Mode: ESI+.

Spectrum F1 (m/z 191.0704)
77.039 2
79.055 4
91.055 2
95.050 4 C6H7O+
103.055 5 C8H7+
119.086 8 C9H11+
131.049 20 C9H7O+
132.057 4
135.081 2
149.060 3
159.044 100 C10H7O2+
191.070 87 precursor
-> Ion formula C11H11O3+; adduct and structure open. Confidence 1.00. tR 2.8 min.

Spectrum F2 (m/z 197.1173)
79.055 2 C6H7+
91.055 5 C7H7+
93.070 13 C7H9+
95.050 3 C6H7O+
105.070 7 C8H9+
107.086 36 C8H11+
109.065 3 C7H9O+
109.102 3 C8H13+
119.086 3 C9H11+
121.065 4 C8H9O+
123.044 2 C7H7O2+
133.101 37 C10H13+
135.117 53 C10H15+
137.096 3 C9H13O+
151.112 5 C10H15O+
161.096 31 C11H13O+
179.107 100 C11H15O2+
197.117 89 precursor
-> Loliolide, C11H16O3, [M+H]+, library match (level 2). SMILES CC1(C)CC(O)CC2(C)OC(=O)C=C12. Compound class: Organoheterocyclic compounds / Benzofurans. tR 3.6 min.

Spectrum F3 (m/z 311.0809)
92.050 16 C6H6N+
108.045 30 C6H6NO+
110.060 2 C6H8NO+
127.051 2 C5H7N2O2+
154.061 3 C6H8N3O2+
155.069 4
156.011 56 C6H6NO2S+
156.077 68 C6H10N3O2+
173.058 3
218.023 11 C6H8N3O4S+
230.080 4
245.103 20 C12H13N4O2+
311.081 100 precursor
-> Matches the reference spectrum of Sulfadimethoxine. Formula C12H14N4O4S, ion [M+H]+, structure c1cc(N)ccc1S(=O)(=O)Nc1cc(OC)nc(OC)n1. (Benzenoids / Benzene and substituted derivatives). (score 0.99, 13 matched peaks). tR 4.1 min.

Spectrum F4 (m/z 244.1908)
81.071 10 C6H9+
83.086 8 C6H11+
93.070 4 C7H9+
95.086 7 C7H11+
97.065 2
97.102 5 C7H13+
107.086 7 C8H11+
109.101 3
111.081 3
114.091 2
121.101 6 C9H13+
124.112 3
125.096 2
131.086 2
163.148 17 C12H19+
173.132 5 C13H17+
180.175 30 C12H22N+
181.159 6 C12H21O+
198.185 4 C12H24NO+
208.170 13 C13H22NO+
226.180 100 C13H24NO2+
-> C13H26NO3+; most likely C13H25NO3 as [M+H]+. No structure assigned. Likely class: Fatty Acyls. Confidence 0.99. tR 4.3 min.
Possible structures for C13H25NO3 [M+H]+ (probability): 13-amino-13-oxotridecanoic acid, NC(=O)CCCCCCCCCCCC(=O)O (in silico), p=0.21; none of these, p=0.79

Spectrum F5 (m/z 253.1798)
81.071 67 C6H9+
93.071 18 C7H9+
95.086 35 C7H11+
99.045 13 C5H7O2+
105.070 30 C8H9+
107.086 33 C8H11+
109.065 9 C7H9O+
109.102 26 C8H13+
119.086 33 C9H11+
121.065 13 C8H9O+
121.102 27 C9H13+
123.081 9 C8H11O+
123.117 13 C9H15+
131.086 10 C10H11+
133.101 41 C10H13+
135.081 20 C9H11O+
135.117 15 C10H15+
137.133 39 C10H17+
147.081 12
147.117 31 C11H15+
149.133 21 C11H17+
153.091 11 C9H13O2+
157.101 23 C12H13+
159.117 16 C12H15+
161.096 95
161.133 21 C12H17+
175.112 55 C12H15O+
175.148 55 C13H19+
177.128 21 C12H17O+
184.889 16
189.164 60 C14H21+
199.149 12 C15H19+
207.174 17
217.159 100 C15H21O+
235.169 66 C15H23O2+
253.180 48 precursor
-> C15H25O3+; most likely C15H24O3 as [M+H]+. No structure assigned. Confidence 0.92. tR 4.7 min.

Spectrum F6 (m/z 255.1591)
83.086 2
95.086 5 C7H11+
107.086 3
109.101 18 C8H13+
111.081 3
123.117 2
125.096 5 C8H13O+
135.081 4
137.096 6 C9H13O+
139.075 13 C8H11O2+
149.133 14 C11H17+
151.148 10 C11H19+
153.091 2
167.143 9 C11H19O+
175.148 2
191.143 4 C13H19O+
193.159 3
195.138 100 C12H19O2+
255.159 11 precursor
-> C14H23O4+; most likely C14H22O4 as [M+H]+. No structure assigned. Confidence 0.91. tR 4.8 min.

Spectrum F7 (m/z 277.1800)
79.055 3
81.071 12 C6H9+
95.086 4
107.086 3
109.065 5 C7H9O+
111.044 12 C6H7O2+
119.086 2
121.101 3
125.060 3
133.101 3
135.117 3
137.060 100 C8H9O2+
147.117 5 C11H15+
149.096 3
151.075 3
161.096 4 C11H13O+
161.132 2
163.111 3
165.091 2
175.112 4 C12H15O+
203.179 6 C15H23+
213.164 3
231.175 8 C16H23O+
249.184 4
277.180 8 precursor
-> Ion formula C17H25O3+; adduct and structure open. Confidence 1.00. tR 4.9 min.

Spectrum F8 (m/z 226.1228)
84.960 5
91.055 100 C7H7+
114.957 12
115.964 7
116.972 7
117.980 16
132.967 2
139.988 4
140.995 4
143.959 11
143.997 4
148.076 8 C9H10NO+
161.970 19
162.007 4
181.101 10 C14H13+
226.122 15 precursor
-> Ion formula C15H16NO+; adduct and structure open. Likely class: Benzene and substituted derivatives. Confidence 0.92. tR 5.0 min.

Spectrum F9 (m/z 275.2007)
81.071 13 C6H9+
91.055 12 C7H7+
93.070 56 C7H9+
95.086 43 C7H11+
105.070 23 C8H9+
107.086 30 C8H11+
109.065 19 C7H9O+
109.102 17 C8H13+
111.081 22 C7H11O+
119.086 38 C9H11+
121.101 58 C9H13+
131.086 40 C10H11+
133.101 36 C10H13+
135.081 67 C9H11O+
137.096 46 C9H13O+
143.086 14 C11H11+
145.101 39 C11H13+
147.117 11 C11H15+
157.101 39 C12H13+
159.117 47 C12H15+
171.117 24 C13H15+
173.133 100 C13H17+
175.112 13 C12H15O+
175.148 11 C13H19+
177.127 18 C12H17O+
183.117 23
187.148 12 C14H19+
191.143 17 C13H19O+
197.134 12 C15H17+
199.148 32 C15H19+
201.127 18 C14H17O+
213.164 11 C16H21+
217.159 12 C15H21O+
239.180 12 C18H23+
257.190 25 C18H25O+
275.201 33 precursor
-> Ion formula C18H27O2+; adduct and structure open. Confidence 1.00. tR 5.1 min.

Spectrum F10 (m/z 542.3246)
86.097 22 C5H12N+
104.107 83 C5H14NO+
125.000 10 C2H6O4P+
184.073 100 C5H15NO4P+
524.314 6 C28H47NO6P+
542.324 15 precursor
-> Fragments are those of a lysophosphatidylcholine. Mass fits LPC 20:5, C28H48NO7P, as [M+H]+. tR 5.2 min.

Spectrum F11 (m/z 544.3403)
86.097 22 C5H12N+
104.107 85 C5H14NO+
125.000 9 C2H6O4P+
184.073 100 C5H15NO4P+
526.329 7 C28H49NO6P+
544.340 14 precursor
-> LPC 20:4, C28H50NO7P, [M+H]+; lysophosphatidylcholine by its class-specific fragments. Double-bond position and branching are not determined. tR 5.5 min.

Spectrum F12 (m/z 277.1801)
79.055 4
81.071 12 C6H9+
93.070 3
95.086 4
107.086 2
109.065 6 C7H9O+
109.102 2
111.044 12 C6H7O2+
121.101 3
125.060 3
133.101 3
135.081 2
135.117 4 C10H15+
137.060 100 C8H9O2+
147.117 5 C11H15+
149.096 3
151.076 3
161.096 6 C11H13O+
161.132 2
175.112 5 C12H15O+
203.179 5 C15H23+
213.164 3
231.174 7 C16H23O+
249.185 4
277.180 8 precursor
-> Ion formula C17H25O3+; adduct and structure open. Confidence 1.00. tR 5.6 min.

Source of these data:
Organism or sample type: Stachytarpheta cayennensis
Acquired on: Q Exactive
Extract: methanol-water (4:1)
Material: plant
Method: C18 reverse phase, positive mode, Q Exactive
Latitude and longitude as deposited: 21.64 N, 158.07 W
Study: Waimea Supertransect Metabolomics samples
